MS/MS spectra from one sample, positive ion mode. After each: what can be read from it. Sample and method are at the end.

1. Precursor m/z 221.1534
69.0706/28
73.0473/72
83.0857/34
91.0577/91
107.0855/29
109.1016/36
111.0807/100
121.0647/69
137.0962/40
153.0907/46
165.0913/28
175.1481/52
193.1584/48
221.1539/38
The ion is C14H21O2+. Estimated probability 1.00. Retention time: 725 s.
Peaks: m/z 69.0706 C5H9+ | m/z 83.0857 C6H11+ | m/z 107.0855 C8H11+ | m/z 109.1016 C8H13+ | m/z 111.0807 C7H11O+ | m/z 121.0647 C8H9O+ | m/z 137.0962 C9H13O+ | m/z 153.0907 C9H13O2+ | m/z 165.0913 C10H13O2+ | m/z 175.1481 C13H19+ | m/z 193.1584 C13H21O+ | m/z 221.1539 C14H21O2+ (precursor)

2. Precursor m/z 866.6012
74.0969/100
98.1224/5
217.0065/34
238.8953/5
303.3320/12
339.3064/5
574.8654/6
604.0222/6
Unknown. Retention time: 726 s.

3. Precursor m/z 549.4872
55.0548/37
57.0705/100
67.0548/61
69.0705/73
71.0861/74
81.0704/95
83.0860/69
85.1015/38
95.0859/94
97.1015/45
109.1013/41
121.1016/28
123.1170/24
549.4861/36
Likely formula C35H66O5 ([M+H-H2O]+, ion C35H65O4+). Class: Glycerolipids. Estimated probability 0.97. Retention time: 728 s.
Peaks: m/z 55.0548 C4H7+ | m/z 57.0705 C4H9+ | m/z 67.0548 C5H7+ | m/z 69.0705 C5H9+ | m/z 71.0861 C5H11+ | m/z 81.0704 C6H9+ | m/z 83.0860 C6H11+ | m/z 85.1015 C6H13+ | m/z 95.0859 C7H11+ | m/z 97.1015 C7H13+ | m/z 109.1013 C8H13+ | m/z 121.1016 C9H13+ | m/z 123.1170 C9H15+ | m/z 549.4861 C35H65O4+ (precursor)

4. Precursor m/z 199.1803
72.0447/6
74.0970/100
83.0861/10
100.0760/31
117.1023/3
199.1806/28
Likely formula C11H22N2O ([M+H]+, ion C11H23N2O+). Class: Organic carbonic acids and derivatives. Estimated probability 0.96. Retention time: 728 s.
Peaks: m/z 72.0447 C3H6NO+ | m/z 74.0970 C4H12N+ | m/z 83.0861 C6H11+ | m/z 100.0760 C5H10NO+ | m/z 199.1806 C11H23N2O+ (precursor)
Chance of each structure for C11H22N2O [M+H]+: 20% 3-cyclohexyl-1,1-diethylurea, CCN(CC)C(=O)NC1CCCCC1 | 80% other

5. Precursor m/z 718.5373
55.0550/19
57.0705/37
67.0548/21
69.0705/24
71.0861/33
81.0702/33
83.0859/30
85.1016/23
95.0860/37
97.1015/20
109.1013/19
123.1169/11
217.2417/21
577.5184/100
Lipid: PE 34:1 (C39H76NO8P, [M+H]+). Retention time: 731 s.
Peaks: m/z 55.0550 C4H7+ | m/z 57.0705 C4H9+ | m/z 67.0548 C5H7+ | m/z 69.0705 C5H9+ | m/z 71.0861 C5H11+ | m/z 81.0702 C6H9+ | m/z 83.0859 C6H11+ | m/z 85.1016 C6H13+ | m/z 95.0860 C7H11+ | m/z 97.1015 C7H13+ | m/z 109.1013 C8H13+ | m/z 123.1169 C9H15+ | m/z 577.5184 C37H69O4+

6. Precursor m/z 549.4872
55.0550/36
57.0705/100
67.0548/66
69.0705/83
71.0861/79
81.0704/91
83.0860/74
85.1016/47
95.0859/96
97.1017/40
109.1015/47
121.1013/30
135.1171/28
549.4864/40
Likely formula C35H66O5 ([M+H-H2O]+, ion C35H65O4+). Class: Glycerolipids. Estimated probability 0.97. Retention time: 734 s.
Peaks: m/z 55.0550 C4H7+ | m/z 57.0705 C4H9+ | m/z 67.0548 C5H7+ | m/z 69.0705 C5H9+ | m/z 71.0861 C5H11+ | m/z 81.0704 C6H9+ | m/z 83.0860 C6H11+ | m/z 85.1016 C6H13+ | m/z 95.0859 C7H11+ | m/z 97.1017 C7H13+ | m/z 109.1015 C8H13+ | m/z 121.1013 C9H13+ | m/z 135.1171 C10H15+ | m/z 549.4864 C35H65O4+ (precursor)

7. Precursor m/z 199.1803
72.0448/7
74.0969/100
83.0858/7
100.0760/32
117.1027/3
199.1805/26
Likely formula C11H22N2O ([M+H]+, ion C11H23N2O+). Class: Organic carbonic acids and derivatives. Estimated probability 0.96. Retention time: 739 s.
Peaks: m/z 72.0448 C3H6NO+ | m/z 74.0969 C4H12N+ | m/z 83.0858 C6H11+ | m/z 100.0760 C5H10NO+ | m/z 199.1805 C11H23N2O+ (precursor)
Chance of each structure for C11H22N2O [M+H]+: 20% 3-cyclohexyl-1,1-diethylurea, CCN(CC)C(=O)NC1CCCCC1 | 80% other

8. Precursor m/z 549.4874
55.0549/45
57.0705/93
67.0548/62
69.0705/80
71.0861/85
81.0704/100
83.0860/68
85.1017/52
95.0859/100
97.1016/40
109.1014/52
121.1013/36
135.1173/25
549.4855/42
Likely formula C35H66O5 ([M+H-H2O]+, ion C35H65O4+). Class: Glycerolipids. Estimated probability 0.97. Retention time: 740 s.
Peaks: m/z 55.0549 C4H7+ | m/z 57.0705 C4H9+ | m/z 67.0548 C5H7+ | m/z 69.0705 C5H9+ | m/z 71.0861 C5H11+ | m/z 81.0704 C6H9+ | m/z 83.0860 C6H11+ | m/z 85.1017 C6H13+ | m/z 95.0859 C7H11+ | m/z 97.1016 C7H13+ | m/z 109.1014 C8H13+ | m/z 121.1013 C9H13+ | m/z 135.1173 C10H15+ | m/z 549.4855 C35H65O4+ (precursor)

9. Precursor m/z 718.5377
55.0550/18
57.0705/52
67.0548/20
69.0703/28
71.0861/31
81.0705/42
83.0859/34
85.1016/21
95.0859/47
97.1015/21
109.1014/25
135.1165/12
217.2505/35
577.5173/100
[M+H]+ of PE 34:1, C39H76NO8P (rule-based lipid annotation). Retention time: 743 s.
Peaks: m/z 55.0550 C4H7+ | m/z 57.0705 C4H9+ | m/z 67.0548 C5H7+ | m/z 69.0703 C5H9+ | m/z 71.0861 C5H11+ | m/z 81.0705 C6H9+ | m/z 83.0859 C6H11+ | m/z 85.1016 C6H13+ | m/z 95.0859 C7H11+ | m/z 97.1015 C7H13+ | m/z 109.1014 C8H13+ | m/z 135.1165 C10H15+

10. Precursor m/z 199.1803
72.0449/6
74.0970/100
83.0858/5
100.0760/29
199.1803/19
Likely formula C11H22N2O ([M+H]+, ion C11H23N2O+). Class: Organic carbonic acids and derivatives. Estimated probability 0.96. Retention time: 744 s.
Peaks: m/z 72.0449 C3H6NO+ | m/z 74.0970 C4H12N+ | m/z 83.0858 C6H11+ | m/z 100.0760 C5H10NO+ | m/z 199.1803 C11H23N2O+ (precursor)
Chance of each structure for C11H22N2O [M+H]+: 20% 3-cyclohexyl-1,1-diethylurea, CCN(CC)C(=O)NC1CCCCC1 | 80% other

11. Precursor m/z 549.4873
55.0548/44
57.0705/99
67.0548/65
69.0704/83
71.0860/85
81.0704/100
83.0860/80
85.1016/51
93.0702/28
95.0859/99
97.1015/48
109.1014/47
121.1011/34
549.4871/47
Likely formula C35H66O5 ([M+H-H2O]+, ion C35H65O4+). Class: Glycerolipids. Estimated probability 0.97. Retention time: 746 s.
Peaks: m/z 55.0548 C4H7+ | m/z 57.0705 C4H9+ | m/z 67.0548 C5H7+ | m/z 69.0704 C5H9+ | m/z 71.0860 C5H11+ | m/z 81.0704 C6H9+ | m/z 83.0860 C6H11+ | m/z 85.1016 C6H13+ | m/z 93.0702 C7H9+ | m/z 95.0859 C7H11+ | m/z 97.1015 C7H13+ | m/z 109.1014 C8H13+ | m/z 121.1011 C9H13+ | m/z 549.4871 C35H65O4+ (precursor)

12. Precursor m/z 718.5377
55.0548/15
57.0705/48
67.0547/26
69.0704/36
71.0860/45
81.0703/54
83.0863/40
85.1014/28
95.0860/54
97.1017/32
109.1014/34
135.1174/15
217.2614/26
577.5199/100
Fragments are those of a phosphatidylethanolamine. Mass fits PE 34:1, C39H76NO8P, as [M+H]+. Only the total of carbons and double bonds is known. Retention time: 748 s.
Peaks: m/z 55.0548 C4H7+ | m/z 57.0705 C4H9+ | m/z 67.0547 C5H7+ | m/z 69.0704 C5H9+ | m/z 71.0860 C5H11+ | m/z 81.0703 C6H9+ | m/z 83.0863 C6H11+ | m/z 85.1014 C6H13+ | m/z 95.0860 C7H11+ | m/z 97.1017 C7H13+ | m/z 109.1014 C8H13+ | m/z 135.1174 C10H15+ | m/z 577.5199 C37H69O4+

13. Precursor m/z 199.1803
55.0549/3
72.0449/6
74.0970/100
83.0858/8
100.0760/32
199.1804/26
Likely formula C11H22N2O ([M+H]+, ion C11H23N2O+). Class: Organic carbonic acids and derivatives. Estimated probability 0.96. Retention time: 750 s.
Peaks: m/z 72.0449 C3H6NO+ | m/z 74.0970 C4H12N+ | m/z 83.0858 C6H11+ | m/z 100.0760 C5H10NO+ | m/z 199.1804 C11H23N2O+ (precursor)
Chance of each structure for C11H22N2O [M+H]+: 20% 3-cyclohexyl-1,1-diethylurea, CCN(CC)C(=O)NC1CCCCC1 | 80% other

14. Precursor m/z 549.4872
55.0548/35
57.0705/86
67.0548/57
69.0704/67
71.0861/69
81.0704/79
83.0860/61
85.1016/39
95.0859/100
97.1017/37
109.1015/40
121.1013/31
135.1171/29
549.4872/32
Likely formula C35H66O5 ([M+H-H2O]+, ion C35H65O4+). Class: Glycerolipids. Estimated probability 0.97. Retention time: 751 s.
Peaks: m/z 55.0548 C4H7+ | m/z 57.0705 C4H9+ | m/z 67.0548 C5H7+ | m/z 69.0704 C5H9+ | m/z 71.0861 C5H11+ | m/z 81.0704 C6H9+ | m/z 83.0860 C6H11+ | m/z 85.1016 C6H13+ | m/z 95.0859 C7H11+ | m/z 97.1017 C7H13+ | m/z 109.1015 C8H13+ | m/z 121.1013 C9H13+ | m/z 135.1171 C10H15+ | m/z 549.4872 C35H65O4+ (precursor)

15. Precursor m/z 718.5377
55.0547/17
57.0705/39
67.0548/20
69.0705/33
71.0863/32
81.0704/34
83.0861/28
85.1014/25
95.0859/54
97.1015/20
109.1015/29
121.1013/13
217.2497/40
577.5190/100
phosphatidylethanolamine; PE 34:1; C39H76NO8P; [M+H]+. Retention time: 754 s.
Peaks: m/z 55.0547 C4H7+ | m/z 57.0705 C4H9+ | m/z 67.0548 C5H7+ | m/z 69.0705 C5H9+ | m/z 71.0863 C5H11+ | m/z 81.0704 C6H9+ | m/z 83.0861 C6H11+ | m/z 85.1014 C6H13+ | m/z 95.0859 C7H11+ | m/z 97.1015 C7H13+ | m/z 109.1015 C8H13+ | m/z 121.1013 C9H13+ | m/z 577.5190 C37H69O4+

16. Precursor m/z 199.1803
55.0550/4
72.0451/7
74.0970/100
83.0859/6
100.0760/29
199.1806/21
Likely formula C11H22N2O ([M+H]+, ion C11H23N2O+). Class: Organic carbonic acids and derivatives. Estimated probability 0.96. Retention time: 756 s.
Peaks: m/z 55.0550 C4H7+ | m/z 72.0451 C3H6NO+ | m/z 74.0970 C4H12N+ | m/z 83.0859 C6H11+ | m/z 100.0760 C5H10NO+ | m/z 199.1806 C11H23N2O+ (precursor)
Chance of each structure for C11H22N2O [M+H]+: 20% 3-cyclohexyl-1,1-diethylurea, CCN(CC)C(=O)NC1CCCCC1 | 80% other

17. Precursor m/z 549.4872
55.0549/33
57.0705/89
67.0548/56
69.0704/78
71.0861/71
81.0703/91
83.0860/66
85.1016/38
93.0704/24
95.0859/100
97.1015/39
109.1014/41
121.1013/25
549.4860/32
Likely formula C35H66O5 ([M+H-H2O]+, ion C35H65O4+). Class: Glycerolipids. Estimated probability 0.97. Retention time: 757 s.
Peaks: m/z 55.0549 C4H7+ | m/z 57.0705 C4H9+ | m/z 67.0548 C5H7+ | m/z 69.0704 C5H9+ | m/z 71.0861 C5H11+ | m/z 81.0703 C6H9+ | m/z 83.0860 C6H11+ | m/z 85.1016 C6H13+ | m/z 93.0704 C7H9+ | m/z 95.0859 C7H11+ | m/z 97.1015 C7H13+ | m/z 109.1014 C8H13+ | m/z 121.1013 C9H13+ | m/z 549.4860 C35H65O4+ (precursor)

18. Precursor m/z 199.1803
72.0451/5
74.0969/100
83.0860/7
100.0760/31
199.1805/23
Likely formula C11H22N2O ([M+H]+, ion C11H23N2O+). Class: Organic carbonic acids and derivatives. Estimated probability 0.96. Retention time: 761 s.
Peaks: m/z 72.0451 C3H6NO+ | m/z 74.0969 C4H12N+ | m/z 83.0860 C6H11+ | m/z 100.0760 C5H10NO+ | m/z 199.1805 C11H23N2O+ (precursor)
Chance of each structure for C11H22N2O [M+H]+: 20% 3-cyclohexyl-1,1-diethylurea, CCN(CC)C(=O)NC1CCCCC1 | 80% other

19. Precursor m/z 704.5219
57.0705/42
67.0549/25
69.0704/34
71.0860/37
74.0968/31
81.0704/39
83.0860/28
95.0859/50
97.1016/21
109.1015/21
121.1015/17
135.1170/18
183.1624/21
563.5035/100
[M+H]+ of PE 33:1, C38H74NO8P (rule-based lipid annotation). Retention time: 765 s.
Peaks: m/z 57.0705 C4H9+ | m/z 67.0549 C5H7+ | m/z 69.0704 C5H9+ | m/z 71.0860 C5H11+ | m/z 74.0968 C4H12N+ | m/z 81.0704 C6H9+ | m/z 83.0860 C6H11+ | m/z 95.0859 C7H11+ | m/z 97.1016 C7H13+ | m/z 109.1015 C8H13+ | m/z 121.1015 C9H13+ | m/z 135.1170 C10H15+ | m/z 563.5035 C36H67O4+

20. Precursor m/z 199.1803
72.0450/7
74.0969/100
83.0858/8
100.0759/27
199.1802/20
Likely formula C11H22N2O ([M+H]+, ion C11H23N2O+). Class: Organic carbonic acids and derivatives. Estimated probability 0.96. Retention time: 767 s.
Peaks: m/z 72.0450 C3H6NO+ | m/z 74.0969 C4H12N+ | m/z 83.0858 C6H11+ | m/z 100.0759 C5H10NO+ | m/z 199.1802 C11H23N2O+ (precursor)
Chance of each structure for C11H22N2O [M+H]+: 20% 3-cyclohexyl-1,1-diethylurea, CCN(CC)C(=O)NC1CCCCC1 | 80% other

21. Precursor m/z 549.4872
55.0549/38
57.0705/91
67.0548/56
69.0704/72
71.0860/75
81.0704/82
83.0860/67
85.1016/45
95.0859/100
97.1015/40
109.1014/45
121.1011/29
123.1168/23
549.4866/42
Likely formula C35H66O5 ([M+H-H2O]+, ion C35H65O4+). Class: Glycerolipids. Estimated probability 0.97. Retention time: 768 s.
Peaks: m/z 55.0549 C4H7+ | m/z 57.0705 C4H9+ | m/z 67.0548 C5H7+ | m/z 69.0704 C5H9+ | m/z 71.0860 C5H11+ | m/z 81.0704 C6H9+ | m/z 83.0860 C6H11+ | m/z 85.1016 C6H13+ | m/z 95.0859 C7H11+ | m/z 97.1015 C7H13+ | m/z 109.1014 C8H13+ | m/z 121.1011 C9H13+ | m/z 123.1168 C9H15+ | m/z 549.4866 C35H65O4+ (precursor)

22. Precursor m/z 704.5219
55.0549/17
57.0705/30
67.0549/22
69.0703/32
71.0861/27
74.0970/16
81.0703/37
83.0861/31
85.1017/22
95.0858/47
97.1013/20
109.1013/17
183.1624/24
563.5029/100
phosphatidylethanolamine; PE 33:1; C38H74NO8P; [M+H]+. Only the total of carbons and double bonds is known. Retention time: 770 s.
Peaks: m/z 55.0549 C4H7+ | m/z 57.0705 C4H9+ | m/z 67.0549 C5H7+ | m/z 69.0703 C5H9+ | m/z 71.0861 C5H11+ | m/z 74.0970 C4H12N+ | m/z 81.0703 C6H9+ | m/z 83.0861 C6H11+ | m/z 85.1017 C6H13+ | m/z 95.0858 C7H11+ | m/z 97.1013 C7H13+ | m/z 109.1013 C8H13+ | m/z 563.5029 C36H67O4+

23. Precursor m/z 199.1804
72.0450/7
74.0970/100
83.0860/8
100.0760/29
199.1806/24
Likely formula C11H22N2O ([M+H]+, ion C11H23N2O+). Class: Organic carbonic acids and derivatives. Estimated probability 0.96. Retention time: 773 s.
Peaks: m/z 72.0450 C3H6NO+ | m/z 74.0970 C4H12N+ | m/z 83.0860 C6H11+ | m/z 100.0760 C5H10NO+ | m/z 199.1806 C11H23N2O+ (precursor)
Chance of each structure for C11H22N2O [M+H]+: 20% 3-cyclohexyl-1,1-diethylurea, CCN(CC)C(=O)NC1CCCCC1 | 80% other

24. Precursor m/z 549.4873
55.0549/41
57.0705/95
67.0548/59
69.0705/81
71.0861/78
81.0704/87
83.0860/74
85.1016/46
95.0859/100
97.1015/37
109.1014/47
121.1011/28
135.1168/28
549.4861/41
Likely formula C35H66O5 ([M+H-H2O]+, ion C35H65O4+). Class: Glycerolipids. Estimated probability 0.97. Retention time: 773 s.
Peaks: m/z 55.0549 C4H7+ | m/z 57.0705 C4H9+ | m/z 67.0548 C5H7+ | m/z 69.0705 C5H9+ | m/z 71.0861 C5H11+ | m/z 81.0704 C6H9+ | m/z 83.0860 C6H11+ | m/z 85.1016 C6H13+ | m/z 95.0859 C7H11+ | m/z 97.1015 C7H13+ | m/z 109.1014 C8H13+ | m/z 121.1011 C9H13+ | m/z 135.1168 C10H15+ | m/z 549.4861 C35H65O4+ (precursor)

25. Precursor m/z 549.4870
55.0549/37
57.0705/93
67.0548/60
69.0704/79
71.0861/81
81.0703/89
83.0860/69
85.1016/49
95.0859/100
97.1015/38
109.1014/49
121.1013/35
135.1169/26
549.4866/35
Likely formula C35H66O5 ([M+H-H2O]+, ion C35H65O4+). Class: Glycerolipids. Estimated probability 0.97. Retention time: 779 s.
Peaks: m/z 55.0549 C4H7+ | m/z 57.0705 C4H9+ | m/z 67.0548 C5H7+ | m/z 69.0704 C5H9+ | m/z 71.0861 C5H11+ | m/z 81.0703 C6H9+ | m/z 83.0860 C6H11+ | m/z 85.1016 C6H13+ | m/z 95.0859 C7H11+ | m/z 97.1015 C7H13+ | m/z 109.1014 C8H13+ | m/z 121.1013 C9H13+ | m/z 135.1169 C10H15+ | m/z 549.4866 C35H65O4+ (precursor)

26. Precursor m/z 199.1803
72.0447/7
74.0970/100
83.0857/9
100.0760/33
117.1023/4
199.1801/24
Likely formula C11H22N2O ([M+H]+, ion C11H23N2O+). Class: Organic carbonic acids and derivatives. Estimated probability 0.96. Retention time: 779 s.
Peaks: m/z 72.0447 C3H6NO+ | m/z 74.0970 C4H12N+ | m/z 83.0857 C6H11+ | m/z 100.0760 C5H10NO+ | m/z 199.1801 C11H23N2O+ (precursor)
Chance of each structure for C11H22N2O [M+H]+: 20% 3-cyclohexyl-1,1-diethylurea, CCN(CC)C(=O)NC1CCCCC1 | 80% other

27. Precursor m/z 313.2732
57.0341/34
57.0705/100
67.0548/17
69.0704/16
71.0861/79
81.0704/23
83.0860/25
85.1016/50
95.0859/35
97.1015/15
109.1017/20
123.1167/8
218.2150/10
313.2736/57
The ion is C19H37O3+. Class: Glycerolipids. Estimated probability 1.00. Retention time: 782 s.
Peaks: m/z 57.0341 C3H5O+ | m/z 57.0705 C4H9+ | m/z 67.0548 C5H7+ | m/z 69.0704 C5H9+ | m/z 71.0861 C5H11+ | m/z 81.0704 C6H9+ | m/z 83.0860 C6H11+ | m/z 85.1016 C6H13+ | m/z 95.0859 C7H11+ | m/z 97.1015 C7H13+ | m/z 109.1017 C8H13+ | m/z 123.1167 C9H15+ | m/z 313.2736 C19H37O3+ (precursor)

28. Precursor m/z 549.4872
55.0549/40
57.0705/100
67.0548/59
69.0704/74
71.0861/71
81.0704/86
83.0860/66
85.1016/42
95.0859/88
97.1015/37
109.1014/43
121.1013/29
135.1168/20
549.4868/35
Likely formula C35H66O5 ([M+H-H2O]+, ion C35H65O4+). Class: Glycerolipids. Estimated probability 0.97. Retention time: 784 s.
Peaks: m/z 55.0549 C4H7+ | m/z 57.0705 C4H9+ | m/z 67.0548 C5H7+ | m/z 69.0704 C5H9+ | m/z 71.0861 C5H11+ | m/z 81.0704 C6H9+ | m/z 83.0860 C6H11+ | m/z 85.1016 C6H13+ | m/z 95.0859 C7H11+ | m/z 97.1015 C7H13+ | m/z 109.1014 C8H13+ | m/z 121.1013 C9H13+ | m/z 135.1168 C10H15+ | m/z 549.4868 C35H65O4+ (precursor)

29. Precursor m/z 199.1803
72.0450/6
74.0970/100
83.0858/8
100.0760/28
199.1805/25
Likely formula C11H22N2O ([M+H]+, ion C11H23N2O+). Class: Organic carbonic acids and derivatives. Estimated probability 0.96. Retention time: 785 s.
Peaks: m/z 72.0450 C3H6NO+ | m/z 74.0970 C4H12N+ | m/z 83.0858 C6H11+ | m/z 100.0760 C5H10NO+ | m/z 199.1805 C11H23N2O+ (precursor)
Chance of each structure for C11H22N2O [M+H]+: 20% 3-cyclohexyl-1,1-diethylurea, CCN(CC)C(=O)NC1CCCCC1 | 80% other

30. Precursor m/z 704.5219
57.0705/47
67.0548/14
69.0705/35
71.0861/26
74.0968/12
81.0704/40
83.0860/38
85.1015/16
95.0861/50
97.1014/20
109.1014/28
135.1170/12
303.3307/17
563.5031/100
[M+H]+ of PE 33:1, C38H74NO8P (rule-based lipid annotation). Retention time: 788 s.
Peaks: m/z 57.0705 C4H9+ | m/z 67.0548 C5H7+ | m/z 69.0705 C5H9+ | m/z 71.0861 C5H11+ | m/z 74.0968 C4H12N+ | m/z 81.0704 C6H9+ | m/z 83.0860 C6H11+ | m/z 85.1015 C6H13+ | m/z 95.0861 C7H11+ | m/z 97.1014 C7H13+ | m/z 109.1014 C8H13+ | m/z 135.1170 C10H15+ | m/z 563.5031 C36H67O4+

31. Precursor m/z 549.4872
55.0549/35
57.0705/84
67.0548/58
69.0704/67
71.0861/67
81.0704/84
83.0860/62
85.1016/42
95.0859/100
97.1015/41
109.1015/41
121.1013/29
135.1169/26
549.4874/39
Likely formula C35H66O5 ([M+H-H2O]+, ion C35H65O4+). Class: Glycerolipids. Estimated probability 0.97. Retention time: 790 s.
Peaks: m/z 55.0549 C4H7+ | m/z 57.0705 C4H9+ | m/z 67.0548 C5H7+ | m/z 69.0704 C5H9+ | m/z 71.0861 C5H11+ | m/z 81.0704 C6H9+ | m/z 83.0860 C6H11+ | m/z 85.1016 C6H13+ | m/z 95.0859 C7H11+ | m/z 97.1015 C7H13+ | m/z 109.1015 C8H13+ | m/z 121.1013 C9H13+ | m/z 135.1169 C10H15+ | m/z 549.4874 C35H65O4+ (precursor)

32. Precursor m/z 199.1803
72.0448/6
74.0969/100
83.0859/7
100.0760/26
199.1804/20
Likely formula C11H22N2O ([M+H]+, ion C11H23N2O+). Class: Organic carbonic acids and derivatives. Estimated probability 0.96. Retention time: 791 s.
Peaks: m/z 72.0448 C3H6NO+ | m/z 74.0969 C4H12N+ | m/z 83.0859 C6H11+ | m/z 100.0760 C5H10NO+ | m/z 199.1804 C11H23N2O+ (precursor)
Chance of each structure for C11H22N2O [M+H]+: 20% 3-cyclohexyl-1,1-diethylurea, CCN(CC)C(=O)NC1CCCCC1 | 80% other

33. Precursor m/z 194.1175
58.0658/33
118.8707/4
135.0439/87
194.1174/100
Likely formula C11H15NO2 ([M+H]+, ion C11H16NO2+). Estimated probability 0.95. Retention time: 793 s.
Peaks: m/z 58.0658 C3H8N+ | m/z 135.0439 C8H7O2+ | m/z 194.1174 C11H16NO2+ (precursor)
Chance of each structure for C11H15NO2 [M+H]+: 11% 1,3-Benzodioxolylbutanamine, CCC(N)Cc1ccc2c(c1)OCO2 | 4% 3-[[ethyl(methyl)amino]methyl]benzoic acid, CCN(C)Cc1cccc(C(=O)O)c1 | 85% other

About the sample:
Acquired on: Q Exactive HF
This injection: run type: blank
Project: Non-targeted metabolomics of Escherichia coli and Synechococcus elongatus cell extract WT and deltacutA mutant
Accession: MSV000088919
